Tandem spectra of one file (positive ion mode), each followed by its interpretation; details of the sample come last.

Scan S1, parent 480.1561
{"msms": {"149.044": 5, "167.054": [13, "C6H12FO2S+"], "168.045": 6, "191.000": 4, "196.974": 4, "208.044": 5, "209.025": [6, "C10H9O3S+"], "223.017": 5, "223.061": [100, "C9H13F2O2S+"], "224.062": 12, "225.041": 57, "226.059": 4, "226.949": 5, "227.022": 13, "231.970": 5, "237.006": 4, "245.143": 6, "248.990": 5, "251.044": 11, "265.938": 4, "266.998": 14, "267.114": 4, "281.054": 16, "282.044": 17, "285.009": 4, "297.082": 32, "298.084": 21, "299.059": 59, "300.064": 12, "302.058": 4, "356.072": 10, "371.985": 4, "372.086": 7, "445.122": 4, "450.097": 4, "478.046": 4}}
ID: Formula only (level 4): ion C23H25F3N3O3S+; adduct uncertain. Retention 554 s.

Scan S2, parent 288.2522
{"msms": {"85.098": 9, "88.075": [52, "C4H10NO+"], "106.084": 100, "107.088": 7, "109.102": [3, "C8H13+"], "115.027": 3, "142.085": 4, "227.201": [36, "C14H27O2+ (loss of C2H7NO)"], "228.196": 11, "270.240": 15, "288.252": [54, "C16H34NO3+ (precursor)"]}}
ID: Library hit: Lauryl diethanolamide; C16H33NO3; [M+H]+; CCCCCCCCCCCC(=O)N(CCO)CCO. Chain isomers are possible. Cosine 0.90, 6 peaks. Retention 369 s.

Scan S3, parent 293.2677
{"msms": {"91.051": 1, "111.116": [100, "C8H15+"], "112.119": 11, "127.109": 2, "129.102": 2, "129.127": [26, "C8H17O+"], "130.128": 5, "147.042": 1, "147.136": [6, "C8H19O2+"], "148.120": 1, "160.062": 1, "203.101": 1, "219.094": 1, "246.206": 1}}
ID: Composition C16H37O4+; not identified further. Confidence 0.99. Retention 108 s.
Chance of each structure for C8H18O2 [2M+H]+: 1,8-Octanediol, OCCCCCCCCO: 0.16; 1,2-Octanediol, CCCCCCC(O)CO: 0.04; other: 0.80

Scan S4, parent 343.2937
{"msms": {"134.070": 4, "147.038": 4, "153.019": 5, "177.047": 3, "183.173": [5, "C12H23O+"], "223.151": 2, "224.041": 4, "225.055": 2, "227.216": 2, "240.231": [100, "C15H30NO+"], "241.230": 6, "242.230": 3, "269.044": 2, "281.078": 4, "282.086": 17, "283.116": 2, "285.072": 14, "294.045": 3, "297.047": 4, "297.079": 10, "299.089": 3, "300.093": 8, "309.078": 4, "310.078": 6, "311.090": 5, "312.057": 5, "312.727": 3, "312.977": 3, "313.071": 38, "314.076": 9, "325.069": 2, "327.077": 4, "328.092": 4, "329.101": 3, "330.126": 2, "343.293": [12, "C19H39N2O3+ (precursor)"]}}
ID: Composition C19H39N2O3+; not identified further. Confidence 0.95. Retention 315 s.

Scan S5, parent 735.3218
{"msms": {"130.061": [3, "C4H8N3O2+"], "161.095": [2, "C11H13O+"], "170.063": 2, "197.075": 2, "254.138": 2, "255.206": 2, "263.134": 2, "305.132": 2, "320.133": 2, "340.176": 2, "362.178": 2, "375.181": 3, "376.147": 22, "377.151": 4, "383.679": 7, "384.177": 2, "390.916": 2, "446.205": 2, "472.172": 2, "480.189": 2, "504.236": 2, "522.244": 2, "560.260": 2, "567.194": 2, "636.259": [2, "C34H34N7O6+ (loss of C3H10NNaO)"], "637.287": 2, "650.307": 2, "686.343": 2, "707.331": [12, "C36H44N8NaO6+ (loss of CO)"], "708.336": 6, "709.322": 2, "714.344": 2, "731.334": 2, "732.318": 9, "732.825": 2, "735.322": [100, "C37H44N8NaO7+ (precursor)"]}}
ID: Likely formula C37H44N8O7 ([M+Na]+, ion C37H44N8NaO7+). Class: Carboxylic acids and derivatives. This ion alone may not settle the call. Confidence 0.91. Retention 234 s.

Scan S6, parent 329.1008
{"msms": {"155.062": 1, "161.064": 1, "199.023": [1, "C8H7O6+"], "203.073": 1, "209.112": 1, "217.186": 1, "223.820": 1, "227.152": 1, "228.129": 1, "259.082": 1, "267.066": [3, "C16H11O4+ (loss of C2H6O2)"], "268.072": 3, "269.073": 1, "271.061": [2, "C15H11O5+ (loss of C3H6O)"], "276.996": 1, "277.158": 1, "283.060": [3, "C16H11O5+ (loss of C2H6O)"], "284.045": 1, "285.017": 1, "285.077": [5, "C16H13O5+ (loss of C2H4O)"], "286.069": 1, "286.111": 1, "293.210": 1, "295.053": 1, "296.061": 2, "297.075": [4, "C17H13O5+ (loss of CH4O)"], "299.054": [12, "C16H11O6+ (loss of C2H6)"], "311.032": 1, "313.073": 4, "314.078": 4, "315.082": 1, "322.144": 1, "323.174": 1, "327.178": 5, "327.249": 1, "329.101": [100, "C18H17O6+ (precursor)"]}}
ID: Likely formula C18H16O6 ([M+H]+, ion C18H17O6+). Class: Flavonoids. Confidence 0.91. Retention 245 s.
Chance of each structure for C18H16O6 [M+H]+: 4'-Hydroxy-5,6,7-trimethoxyflavone, COc1cc2oc(-c3ccc(O)cc3)cc(=O)c2c(OC)c1OC: 0.10; 5-hydroxy-2-(2,3,4-trimethoxyphenyl)chromen-4-one, COc1ccc(-c2cc(=O)c3c(O)cccc3o2)c(OC)c1OC: 0.05; 6-hydroxy-2-(2,3,4-trimethoxyphenyl)chromen-4-one, COc1ccc(-c2cc(=O)c3cc(O)ccc3o2)c(OC)c1OC: 0.04; 2-(2-hydroxyphenyl)-5,6,7-trimethoxychromen-4-one, COc1cc2oc(-c3ccccc3O)cc(=O)c2c(OC)c1OC: 0.03; other: 0.78

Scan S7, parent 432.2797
{"msms": {"89.058": 42, "90.061": 7, "107.065": 7, "121.100": [6, "C9H13+"], "127.108": 6, "133.085": [66, "C6H13O3+"], "134.091": 10, "137.021": 6, "145.048": [6, "C6H9O4+"], "153.017": [7, "C7H5O4+"], "177.109": 77, "178.115": 9, "183.113": 8, "198.976": 6, "220.178": 5, "221.136": [6, "C10H21O5+"], "233.036": 6, "239.146": [7, "C10H23O6+"], "263.119": 7, "265.175": 5, "274.075": 7, "283.175": [14, "C12H27O7+"], "287.069": 14, "288.103": 9, "290.086": 5, "295.052": 6, "349.097": 5, "355.131": 7, "367.073": 6, "371.230": 7, "415.256": [100, "C18H39O10+ (loss of NH3)"], "416.257": 43, "429.196": 6, "430.112": 5, "430.210": 9, "430.296": 6}}
ID: Composition C18H42NO10+; not identified further. This ion alone may not settle the call. Confidence 0.92. Retention 117 s.

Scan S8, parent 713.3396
{"msms": {"96.080": [2, "C6H10N+"], "120.081": [3, "C8H10N+"], "125.069": 4, "126.054": [3, "C6H8NO2+"], "144.078": 3, "159.090": [28, "C10H11N2+"], "171.091": [3, "C11H11N2+"], "185.102": [3, "C7H13N4O2+"], "195.109": 5, "205.093": 4, "211.123": [3, "C14H15N2+"], "212.136": [7, "C5H18N5O4+"], "231.111": 3, "234.121": 3, "256.141": 12, "257.146": 3, "284.137": 18, "306.163": 2, "332.178": [2, "C21H22N3O+"], "346.156": 2, "381.190": 8, "383.682": 2, "431.203": 3, "500.263": 3, "517.253": 5, "528.256": 6, "529.267": 4, "545.242": 3, "588.293": 5, "614.309": [4, "C33H40N7O5+ (loss of C4H5NO2)"], "615.313": 2, "642.310": 9, "685.345": [30, "C36H45N8O6+ (loss of CO)"], "686.348": 10, "687.368": 3, "713.341": [100, "C37H45N8O7+ (precursor)"]}}
ID: Likely formula C37H44N8O7 ([M+H]+, ion C37H45N8O7+). Class: Carboxylic acids and derivatives. Confidence 0.95. Retention 234 s.
Chance of each structure for C37H44N8O7 [M+H]+: CC1NC(=O)CNC(=O)CNC(=O)C(Cc2ccccc2)NC(=O)C(Cc2c[nH]c3ccccc23)NC(=O)C2CCCN2C(=O)C2CCCN2C1=O (in silico): 0.21; other: 0.79

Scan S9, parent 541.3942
{"msms": {"84.044": 2, "89.041": 2, "99.077": 4, "101.093": 4, "115.074": [6, "C6H11O2+"], "117.089": [100, "C6H13O2+"], "118.092": 7, "135.096": 3, "168.105": 2, "175.132": [58, "C9H19O3+"], "176.136": 8, "177.137": 3, "185.015": 2, "217.181": 3, "230.141": 2, "233.174": [23, "C12H25O4+"], "252.187": 2, "274.170": 1, "291.218": [9, "C15H31O5+"], "292.217": 7, "309.230": 3, "310.230": 3, "349.257": [8, "C18H37O6+"], "367.245": 2, "367.278": 2, "368.284": 1, "391.740": 2, "407.298": 2, "408.302": 2, "425.301": 2, "442.675": 2, "454.686": 2, "498.480": 3, "511.705": 2, "533.224": 1, "541.399": [31, "C27H57O10+ (precursor)"]}}
ID: Composition C27H57O10+; not identified further. Class: Organooxygen compounds. Confidence 1.00. Retention 322 s.

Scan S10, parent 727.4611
{"msms": {"89.047": 1, "115.075": [1, "C6H11O2+"], "136.102": 1, "155.064": 5, "171.056": 3, "172.062": 1, "183.103": 2, "188.061": 2, "189.127": [1, "C13H17O+"], "199.096": [2, "C10H15O4+"], "200.098": 2, "208.141": 1, "215.096": 2, "216.103": 1, "232.089": 1, "246.108": 2, "248.040": 2, "271.149": [2, "C21H19+"], "274.203": 1, "287.143": [2, "C21H19O+"], "348.169": 2, "375.196": [3, "C25H27O3+"], "385.211": 1, "463.255": [2, "C22H39O10+"], "486.223": 1, "601.329": 2, "602.333": 1, "641.352": [12, "C33H53O12+ (loss of C6H14)"], "642.338": 2, "655.367": [1, "C34H55O12+ (loss of C5H12)"], "669.380": [1, "C35H57O12+ (loss of C4H10)"], "723.500": 2, "724.504": 1, "724.553": 2, "725.501": 1, "727.461": [100, "C39H67O12+ (precursor)"]}}
ID: Composition C39H67O12+; not identified further. Confidence 0.92. Retention 483 s.

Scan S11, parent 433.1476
{"msms": {"121.064": [4, "C8H9O+"], "159.072": 4, "190.055": 4, "199.051": 4, "211.042": 3, "235.092": 3, "259.028": 4, "284.020": 5, "289.075": 7, "291.951": 4, "311.048": 6, "331.080": [3, "C17H15O7+"], "339.052": 5, "341.072": 4, "342.085": 4, "345.059": [5, "C17H13O8+ (loss of C5H12O)"], "346.076": 7, "358.078": 3, "372.124": 5, "373.057": 10, "375.104": [4, "C19H19O8+ (loss of C3H6O)"], "383.658": 4, "385.087": [16, "C20H17O8+ (loss of C2H8O)"], "386.090": 5, "387.078": 6, "388.053": 3, "388.082": 4, "389.125": [4, "C20H21O8+ (loss of C2H4O)"], "391.110": 3, "392.171": 4, "399.111": 4, "403.098": [59, "C20H19O9+ (loss of C2H6)"], "404.100": 14, "417.106": 5, "418.133": 17, "433.148": [100, "C22H25O9+ (precursor)"]}}
ID: Likely formula C22H24O9 ([M+H]+, ion C22H25O9+). Class: Flavonoids. Confidence 0.90. Retention 331 s.
Chance of each structure for C22H24O9 [M+H]+: Agecorynin C, COc1cc(OC)c(-c2cc(=O)c3c(OC)c(OC)c(OC)c(OC)c3o2)cc1OC: 0.08; COc1c(O)ccc2c(C3OC(CO)C(O)C(O)C3O)c3cc(C)cc(O)c3c(O)c12: 0.06; other: 0.86

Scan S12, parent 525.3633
{"msms": {"85.091": 12, "101.059": [100, "C5H9O2+"], "102.062": 7, "103.065": 5, "117.087": 20, "152.104": 7, "160.106": 6, "175.132": [18, "C9H19O3+"], "245.067": 8, "252.023": 5, "265.149": 7, "276.182": 3, "283.138": [8, "C11H23O8+"], "302.988": 7, "311.260": 11, "317.012": 5, "319.031": 6, "323.138": 11, "347.163": 6, "355.045": 5, "356.190": 9, "374.239": 7, "386.002": 6, "392.188": 6, "420.045": 9, "452.523": 7, "457.784": 6, "463.019": 5, "477.190": 7, "513.574": 9, "522.293": 12, "522.396": 5, "523.214": 5, "523.343": 4}}
ID: Composition C26H53O10+; not identified further. Confidence 0.94. Retention 364 s.

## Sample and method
Species: Citrus sinensis
Acquired on: maXis 4G
Preparation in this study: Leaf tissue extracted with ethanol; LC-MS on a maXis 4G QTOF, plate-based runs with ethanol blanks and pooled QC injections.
Material: leaf
Extract: ethanol
Strain: Valencia orange
Project: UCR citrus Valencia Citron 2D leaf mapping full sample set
